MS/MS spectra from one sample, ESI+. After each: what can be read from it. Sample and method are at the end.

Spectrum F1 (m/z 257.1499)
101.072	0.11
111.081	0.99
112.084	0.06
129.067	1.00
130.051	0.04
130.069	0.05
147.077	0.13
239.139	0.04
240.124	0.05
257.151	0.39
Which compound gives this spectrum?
Composition C12H21N2O4+; not identified further. Likely class: Carboxylic acids and derivatives. Estimated probability 1.00. It comes off at 2.8 min.

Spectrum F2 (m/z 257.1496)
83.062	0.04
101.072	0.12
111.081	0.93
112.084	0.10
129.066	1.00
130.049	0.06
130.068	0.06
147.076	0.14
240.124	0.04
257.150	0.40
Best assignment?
Composition C12H21N2O4+; not identified further. Likely class: Carboxylic acids and derivatives. Estimated probability 1.00. It comes off at 2.8 min.

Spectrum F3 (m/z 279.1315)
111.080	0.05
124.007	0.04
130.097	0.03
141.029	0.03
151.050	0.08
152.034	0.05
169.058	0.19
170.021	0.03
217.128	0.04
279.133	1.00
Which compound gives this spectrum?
C12H20N2NaO4+; most likely C12H20N2O4 as [M+Na]+. No structure assigned. This ion alone may not settle the call. Estimated probability 0.92. It comes off at 2.8 min.

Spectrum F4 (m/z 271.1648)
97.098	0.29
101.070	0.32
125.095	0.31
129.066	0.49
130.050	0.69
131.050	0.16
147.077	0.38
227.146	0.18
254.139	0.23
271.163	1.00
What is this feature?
Composition C13H23N2O4+; not identified further. Likely class: Carboxylic acids and derivatives. Estimated probability 0.99. It comes off at 3.1 min.

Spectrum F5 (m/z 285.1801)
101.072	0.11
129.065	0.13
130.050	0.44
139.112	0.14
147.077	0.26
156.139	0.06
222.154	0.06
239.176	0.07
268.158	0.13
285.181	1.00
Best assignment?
Composition C14H25N2O4+; not identified further. Estimated probability 1.00. It comes off at 3.6 min.

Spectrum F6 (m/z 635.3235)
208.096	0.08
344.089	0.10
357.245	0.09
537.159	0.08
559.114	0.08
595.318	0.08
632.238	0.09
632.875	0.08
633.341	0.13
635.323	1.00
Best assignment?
Unassigned. It comes off at 3.8 min.

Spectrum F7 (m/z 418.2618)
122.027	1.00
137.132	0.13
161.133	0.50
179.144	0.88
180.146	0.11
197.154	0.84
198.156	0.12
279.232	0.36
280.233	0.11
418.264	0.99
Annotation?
Fragment formulas: 279.232 C18H31O2+, 197.154 C12H21O2+, 179.144 C12H19O+, 161.133 C12H17+, 137.132 C10H17+, 122.027 C3H8NO2S+. C21H40NO5S+; most likely C21H39NO5S as [M+H]+. No structure assigned. Estimated probability 0.93. It comes off at 4.3 min.

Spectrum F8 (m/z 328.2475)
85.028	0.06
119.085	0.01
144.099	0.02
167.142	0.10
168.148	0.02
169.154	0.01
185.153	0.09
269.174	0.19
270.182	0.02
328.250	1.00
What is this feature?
Main product ions: 269.174 C15H25O4+, 185.153 C11H21O2+, 167.142 C11H19O+, 85.028 C4H5O2+. Composition C18H34NO4+; not identified further. Likely class: Fatty Acyls. Estimated probability 0.92. It comes off at 4.5 min.

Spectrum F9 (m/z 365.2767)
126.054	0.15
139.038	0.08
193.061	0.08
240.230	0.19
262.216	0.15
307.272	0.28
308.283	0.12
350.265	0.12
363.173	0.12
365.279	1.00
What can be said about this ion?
Lauramidopropyl betaine, CCCCCCCCCCCC(=O)NCCC[N+](C)(C)CC(=O)[O-] or a close isomer (C19H38N2O3, [M+Na]+). Estimated probability 1.00. It comes off at 4.7 min.
Possible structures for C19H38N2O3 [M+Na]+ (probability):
- Lauramidopropyl betaine, CCCCCCCCCCCC(=O)NCCC[N+](C)(C)CC(=O)[O-] (100%)
- not listed (0%)

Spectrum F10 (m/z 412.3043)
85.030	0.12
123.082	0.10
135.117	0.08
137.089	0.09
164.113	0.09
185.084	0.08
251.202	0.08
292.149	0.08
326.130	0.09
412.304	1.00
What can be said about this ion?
[M+H]+ of CAR 16:2;O, C23H41NO5 (rule-based lipid annotation). The places of the oxygens and of any double bond are not determined. It comes off at 4.7 min.

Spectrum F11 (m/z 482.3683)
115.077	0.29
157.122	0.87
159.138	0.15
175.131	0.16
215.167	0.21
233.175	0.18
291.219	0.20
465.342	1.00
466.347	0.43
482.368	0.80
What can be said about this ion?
Fragment formulas: 465.342 C24H49O8+, 157.122 C9H17O2+, 115.077 C6H11O2+. Composition C24H52NO8+; not identified further. Estimated probability 0.99. It comes off at 5.3 min.

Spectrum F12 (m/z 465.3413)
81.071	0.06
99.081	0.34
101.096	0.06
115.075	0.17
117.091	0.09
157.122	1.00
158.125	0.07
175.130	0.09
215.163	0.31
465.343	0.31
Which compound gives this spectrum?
Composition C24H49O8+; not identified further. Estimated probability 0.98. It comes off at 5.3 min.

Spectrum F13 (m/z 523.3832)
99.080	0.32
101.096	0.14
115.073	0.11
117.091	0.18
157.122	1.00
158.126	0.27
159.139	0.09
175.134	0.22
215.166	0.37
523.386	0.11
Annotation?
C27H55O9+; most likely C27H54O9 as [M+H]+. No structure assigned. Likely class: Organooxygen compounds. Estimated probability 0.92. It comes off at 5.6 min.
Possible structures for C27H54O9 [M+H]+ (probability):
- C=CCOCC(C)OCC(C)OCC(C)OCC(C)OCC(C)OCC(C)OCC(C)OCC(C)O (in silico) (14%)
- C=CCOC(C)COC(C)COC(C)COC(C)COC(C)COC(C)COC(C)COC(C)CO (in silico) (4%)
- not listed (82%)

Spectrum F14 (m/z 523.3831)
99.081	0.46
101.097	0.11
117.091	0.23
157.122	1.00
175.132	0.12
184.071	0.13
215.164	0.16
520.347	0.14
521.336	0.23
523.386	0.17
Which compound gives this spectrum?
Assigned ions: 215.164 C12H23O3+, 157.122 C9H17O2+, 117.091 C6H13O2+, 99.081 C6H11O+. C27H55O9+; most likely C27H54O9 as [M+H]+. No structure assigned. Likely class: Organooxygen compounds. Estimated probability 0.92. It comes off at 5.7 min.
Possible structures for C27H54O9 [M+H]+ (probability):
- C=CCOCC(C)OCC(C)OCC(C)OCC(C)OCC(C)OCC(C)OCC(C)OCC(C)O (in silico) (14%)
- C=CCOC(C)COC(C)COC(C)COC(C)COC(C)COC(C)COC(C)COC(C)CO (in silico) (4%)
- not listed (82%)

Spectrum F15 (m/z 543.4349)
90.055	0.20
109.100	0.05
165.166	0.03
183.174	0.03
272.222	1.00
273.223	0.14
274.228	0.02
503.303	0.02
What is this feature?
Composition C30H59N2O6+; not identified further. Likely class: Carboxylic acids and derivatives. Estimated probability 0.99. It comes off at 5.7 min.

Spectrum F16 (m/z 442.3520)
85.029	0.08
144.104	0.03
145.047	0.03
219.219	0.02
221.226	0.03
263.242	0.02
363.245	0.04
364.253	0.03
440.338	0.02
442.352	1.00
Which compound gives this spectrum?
Assigned ions: 221.226 C16H29+, 144.104 C7H14NO2+, 85.029 C4H5O2+. CAR 18:1;O, C25H47NO5, [M+H]+; acylcarnitine by its class-specific fragments. The places of the oxygens and of any double bond are not determined. It comes off at 5.8 min.

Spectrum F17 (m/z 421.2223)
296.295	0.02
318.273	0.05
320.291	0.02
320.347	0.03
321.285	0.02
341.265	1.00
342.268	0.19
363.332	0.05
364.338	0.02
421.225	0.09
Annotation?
C18H38NaO7S+; most likely C18H38O7S as [M+Na]+. No structure assigned. Likely class: Organic sulfuric acids and derivatives. Estimated probability 0.94. It comes off at 5.8 min.
Possible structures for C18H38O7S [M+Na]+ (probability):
- 2-[2-(2-dodecoxyethoxy)ethoxy]ethyl hydrogen sulfate, CCCCCCCCCCCCOCCOCCOCCOS(=O)(=O)O (46%)
- not listed (54%)

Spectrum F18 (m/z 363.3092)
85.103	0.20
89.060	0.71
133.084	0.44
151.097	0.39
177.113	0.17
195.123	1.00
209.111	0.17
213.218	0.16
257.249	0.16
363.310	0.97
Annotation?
[M+H]+ of C20H42O5. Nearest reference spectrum 3,6,9,12-Tetraoxatetracosan-1-ol, CCCCCCCCCCCCOCCOCCOCCOCCO; the fit is partial, so an isomer is as likely. Chain, branch and double-bond positions are not determined. It comes off at 5.9 min.

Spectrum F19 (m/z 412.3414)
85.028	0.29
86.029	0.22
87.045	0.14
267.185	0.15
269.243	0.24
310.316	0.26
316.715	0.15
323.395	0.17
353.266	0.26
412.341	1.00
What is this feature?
[M+H]+ of CAR 17:1, C24H45NO4 (rule-based lipid annotation). The chain is known only by its carbons and double bonds. It comes off at 6.2 min.

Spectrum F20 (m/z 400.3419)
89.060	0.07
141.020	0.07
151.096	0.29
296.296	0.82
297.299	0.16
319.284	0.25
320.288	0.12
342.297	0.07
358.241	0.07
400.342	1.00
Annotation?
Composition C23H46NO4+; not identified further. Likely class: Fatty Acyls. Estimated probability 0.97. It comes off at 6.2 min.

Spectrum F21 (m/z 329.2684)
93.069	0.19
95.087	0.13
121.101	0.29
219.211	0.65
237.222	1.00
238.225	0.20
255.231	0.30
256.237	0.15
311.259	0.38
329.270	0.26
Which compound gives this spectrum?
Composition C19H37O4+; not identified further. Estimated probability 0.99. It comes off at 6.8 min.

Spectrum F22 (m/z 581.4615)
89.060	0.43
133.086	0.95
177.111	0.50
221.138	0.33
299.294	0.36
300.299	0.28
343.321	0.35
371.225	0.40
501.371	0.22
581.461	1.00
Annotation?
C31H65O9+; most likely C31H64O9 as [M+H]+. No structure assigned. Likely class: Organooxygen compounds. Estimated probability 0.90. It comes off at 7.6 min.
Possible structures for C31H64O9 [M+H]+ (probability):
- CCCCCCCCCCCCCCCOCCOCCOCCOCCOCCOCCOCCOCCO (28%)
- not listed (72%)

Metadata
Source: Homo sapiens
MS platform: maXis
Preparation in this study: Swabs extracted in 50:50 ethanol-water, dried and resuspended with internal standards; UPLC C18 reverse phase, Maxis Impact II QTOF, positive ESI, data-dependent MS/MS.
Material: skin swab, armpit
Time: Week 7
Clinical group: healthy
Method: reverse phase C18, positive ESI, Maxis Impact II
Data set: Lululemon clothes study
Accession: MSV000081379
